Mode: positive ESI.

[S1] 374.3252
[357.2996,100] = C21H41O4+ (NH3 lost)
[339.2889,98] = C21H39O3+ (H2O + NH3 lost)
[265.2520,79] = C18H33O+
[247.2415,33] = C18H31+
[374.3259,16] = C21H44NO4+ precursor
[121.1006,13] = C9H13+
[135.1162,13] = C10H15+
[283.2629,11] = C18H35O2+ (C3H9NO2 lost)
[149.1314,8] = C11H17+
[95.0858,6] = C7H11+
[69.0704,5] = C5H9+
[81.0702,5] = C6H9+
[326.3402,4]
Call: [M+NH4]+ of MG 18:1, C21H40O4. RT = 2.9 min

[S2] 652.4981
[652.4996,100] = C34H70NO10+ precursor
[309.2784,69] = C20H37O2+
[635.4728,18] = C34H67O10+ (NH3 lost)
Call: Ion C34H70NO10+, likely [M+NH4]+ of C34H66O10; structure open. RT = 2.9 min.
Structure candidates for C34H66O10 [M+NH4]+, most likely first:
0.46 CCCCCCCCC=CCCCCCCCC(=O)OCCOCCOCCOCCOCCOCCOCCOCCO
0.54 not listed

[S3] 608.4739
[608.4712,100] = C32H66NO9+ precursor
[309.2774,94] = C20H37O2+
[591.4437,24] = C32H63O9+ (NH3 lost)
Call: Ion C32H66NO9+, likely [M+NH4]+ of C32H62O9; structure open. Class: Fatty Acyls. RT = 2.9 min.
Structure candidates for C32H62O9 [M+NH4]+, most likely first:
0.16 CCCCCCCCC=CCCCCCCCC(=O)OCCOCCOCCOCCOCCOCCOCCO (in silico)
0.84 not listed

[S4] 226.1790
[226.1791,100] = C13H24NO2+ precursor
[173.1317,75] = C13H17+ (2 H2O + NH3 lost)
[209.1526,44] = C13H21O2+ (NH3 lost)
[131.0852,35] = C10H11+ (C3H13NO2 lost)
[191.1414,32] = C13H19O+ (H2O + NH3 lost)
[81.0704,29] = C6H9+
[95.0855,27] = C7H11+
[208.1691,20] = C13H22NO+ (H2O lost)
[67.0555,17]
[107.0851,16] = C8H11+
[163.1469,16] = C12H19+ (CH5NO2 lost)
[79.0546,16] = C6H7+
[93.0701,15] = C7H9+
[149.1313,14] = C11H17+ (C2H7NO2 lost)
[121.1005,13] = C9H13+
[147.1162,12] = C11H15+ (C2H9NO2 lost)
[91.0546,10] = C7H7+
[55.0563,10]
Call: Composition C13H24NO2+; not identified further. RT = 3.1 min

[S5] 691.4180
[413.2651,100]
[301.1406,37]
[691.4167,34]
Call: Unassigned. RT = 3.2 min

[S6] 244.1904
[244.1896,100] = C13H26NO3+ precursor
[227.1631,80] = C13H23O3+ (NH3 lost)
[181.1575,67] = C12H21O+ (CH5NO2 lost)
[163.1471,60] = C12H19+ (CH7NO3 lost)
[226.1796,28] = C13H24NO2+ (H2O lost)
[55.0565,22]
[97.1012,18] = C7H13+
[83.0860,18] = C6H11+
[121.1013,17] = C9H13+
[69.0714,15]
[81.0708,14] = C6H9+
[198.1838,13] = C12H24NO+ (CH2O2 lost)
[95.0855,10] = C7H11+
[107.0855,9] = C8H11+
[208.1691,7] = C13H22NO+ (2 H2O lost)
[93.0699,7] = C7H9+
[67.0556,6]
[180.1753,6] = C12H22N+ (CH2O2 + H2O lost)
Call: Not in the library, but it fragments like Brassylic acid (O=C(O)CCCCCCCCCCCC(=O)O) offset by -0.9840 = +HN -O. 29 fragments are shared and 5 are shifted. So [M+H]+ of C13H25NO3. Treat the relationship as a lead only. RT = 3.3 min

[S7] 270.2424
[228.1940,100] = C13H26NO2+ (C3H6 lost)
[270.2425,47] = C16H32NO2+ precursor
[175.1459,35]
[193.1572,31] = C13H21O+ (C3H11NO lost)
[211.1675,27] = C13H23O2+ (C3H9N lost)
[95.0862,19] = C7H11+
[67.0565,11]
[109.1001,10] = C8H13+
[81.0704,10] = C6H9+
[119.0845,7] = C9H11+
[133.1009,7] = C10H13+
[83.0867,7]
[149.1315,6]
[147.1147,6]
[97.1007,6] = C7H13+
[55.0572,5]
Call: Composition C16H32NO2+; not identified further. RT = 3.3 min

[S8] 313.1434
[149.0221,100] = C8H5O3+
[91.0549,92] = C7H7+
[313.1413,27] = C19H21O4+ precursor
[205.0842,21] = C12H13O3+
[253.2140,5]
Call: [M+H]+ of C19H20O4: Benzyl butyl phthalate, CCCCOC(=O)c1ccccc1C(=O)OCc1ccccc1, or an isomer much like it. Class: Benzene and substituted derivatives. RT = 3.3 min.
Structure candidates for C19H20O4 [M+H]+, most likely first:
0.42 Benzyl butyl phthalate, CCCCOC(=O)c1ccccc1C(=O)OCc1ccccc1
0.58 not listed

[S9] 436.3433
[436.3420,100] = C26H46NO4+ precursor
[149.0222,77] = C8H5O3+
[391.2819,70] = C24H39O4+ (C2H7N lost)
[279.1564,12]
[167.0353,12]
[113.1348,10]
[419.3617,6]
[261.1427,5]
[88.1127,4]
Call: Ion C26H46NO4+, likely [M+NH4]+ of C26H42O4; structure open. Class: Benzene and substituted derivatives. RT = 3.4 min

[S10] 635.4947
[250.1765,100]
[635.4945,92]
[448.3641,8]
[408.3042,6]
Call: Unassigned. RT = 3.7 min

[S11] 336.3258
[336.3257,100] = C22H42NO+ precursor
[319.2991,67] = C22H39O+ (NH3 lost)
[301.2885,18] = C22H37+ (H2O + NH3 lost)
[95.0855,7] = C7H11+
[81.0702,7] = C6H9+
[69.0705,6] = C5H9+
[123.1162,5] = C9H15+
[55.0558,5]
[109.1009,5] = C8H13+
[83.0859,5] = C6H11+
[135.1162,5] = C10H15+
[121.1006,4] = C9H13+
[97.1017,4] = C7H13+
[67.0551,4] = C5H7+
[137.1318,3] = C10H17+
[133.1004,3] = C10H13+
[149.1314,3] = C11H17+
[147.1161,3] = C11H15+
Call: Composition C22H42NO+; not identified further. RT = 3.8 min

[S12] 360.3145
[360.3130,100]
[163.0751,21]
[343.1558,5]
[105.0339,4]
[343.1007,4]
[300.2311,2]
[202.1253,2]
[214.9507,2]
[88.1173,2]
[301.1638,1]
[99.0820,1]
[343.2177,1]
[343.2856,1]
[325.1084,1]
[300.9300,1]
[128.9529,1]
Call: Unknown. RT = 3.9 min

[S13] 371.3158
[129.0542,100] = C6H9O3+
[371.3142,68] = C22H43O4+ precursor
[147.0643,34] = C6H11O4+
[259.1889,30] = C14H27O4+
[111.0443,24] = C6H7O2+
[241.1785,21] = C14H25O3+
[101.0602,18] = C5H9O2+
[71.0878,8]
[83.0502,5]
[57.0722,4]
Call: Ion C22H43O4+, likely [M+H]+ of C22H42O4; structure open. Class: Fatty Acyls. RT = 4.2 min.
Structure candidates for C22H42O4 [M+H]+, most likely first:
0.30 Di(2-ethylhexyl) adipate, CCCCC(CC)COC(=O)CCCCC(=O)OCC(CC)CCCC
0.12 Dioctyl adipate, CCCCCCCCOC(=O)CCCCC(=O)OCCCCCCCC
0.04 bis(6-methylheptyl) hexanedioate, CC(C)CCCCCOC(=O)CCCCC(=O)OCCCCCC(C)C
0.54 not listed

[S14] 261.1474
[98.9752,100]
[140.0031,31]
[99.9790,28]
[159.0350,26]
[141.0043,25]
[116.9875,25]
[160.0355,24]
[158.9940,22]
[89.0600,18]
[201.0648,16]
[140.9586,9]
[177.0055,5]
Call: Unknown. RT = 4.8 min

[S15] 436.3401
[436.3428,100] = C26H46NO4+ precursor
[149.0227,78] = C8H5O3+
[391.2856,36] = C24H39O4+ (C2H7N lost)
[376.2867,19] = C23H38NO3+ (C3H8O lost)
[419.3612,15]
[376.2554,12]
[167.0324,12] = C8H7O4+
[374.2710,8] = C23H36NO3+ (C3H10O lost)
[127.1490,7] = C9H19+
[419.2181,4]
[419.3056,4]
[279.1554,4]
Call: Composition C26H46NO4+; not identified further. Class: Benzene and substituted derivatives. RT = 4.8 min

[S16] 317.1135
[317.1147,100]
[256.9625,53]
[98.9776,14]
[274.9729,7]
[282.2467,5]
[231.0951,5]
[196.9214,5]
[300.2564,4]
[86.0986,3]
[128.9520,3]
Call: No annotation. RT = 5.1 min

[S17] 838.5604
[339.2884,100] = C21H39O3+
[385.2735,42]
[838.5577,30] = C46H81NO10P+ precursor
[821.5337,24] = C46H78O10P+ (NH3 lost)
[803.5211,11] = C46H76O9P+ (H2O + NH3 lost)
[785.5142,4] = C46H74O8P+ (2 H2O + NH3 lost)
[649.5165,4]
Call: Ion formula probably C46H81NO10P+. RT = 5.1 min

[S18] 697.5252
[697.5245,100] = C37H75N2NaO6P+ precursor
[638.4507,33] = C34H66NNaO6P+ (C3H9N lost)
[514.4592,20]
Call: [M+Na]+ of SM 32:1;O2, C37H75N2O6P. RT = 5.1 min

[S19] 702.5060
[184.0725,100] = C5H15NO4P+
[702.5059,34] = C38H73NO8P+ precursor
[185.0752,9]
[312.3238,6] = C20H42NO+
Call: Level 3: PC 30:2 | C38H72NO8P | [M+H]+. RT = 5.3 min

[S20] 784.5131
[599.5009,100] = C39H67O4+
[784.5108,89] = C42H75NO10P+ precursor
[313.2716,8] = C19H37O3+
[184.0720,7]
[699.5347,5]
[725.4955,4]
Call: PS 36:4, C42H74NO10P, [M+H]+; phosphatidylserine by its class-specific fragments. RT = 5.4 min

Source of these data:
Species: Homo sapiens
Run details: genotype: GCKR knockdown; material: cells; treatment: oleic acid; method: QTOF positive mode; time: 24 h; strain: Huh7 Lok cell line; dose: 200 uM; medium: delipidated serum DMEM
Study: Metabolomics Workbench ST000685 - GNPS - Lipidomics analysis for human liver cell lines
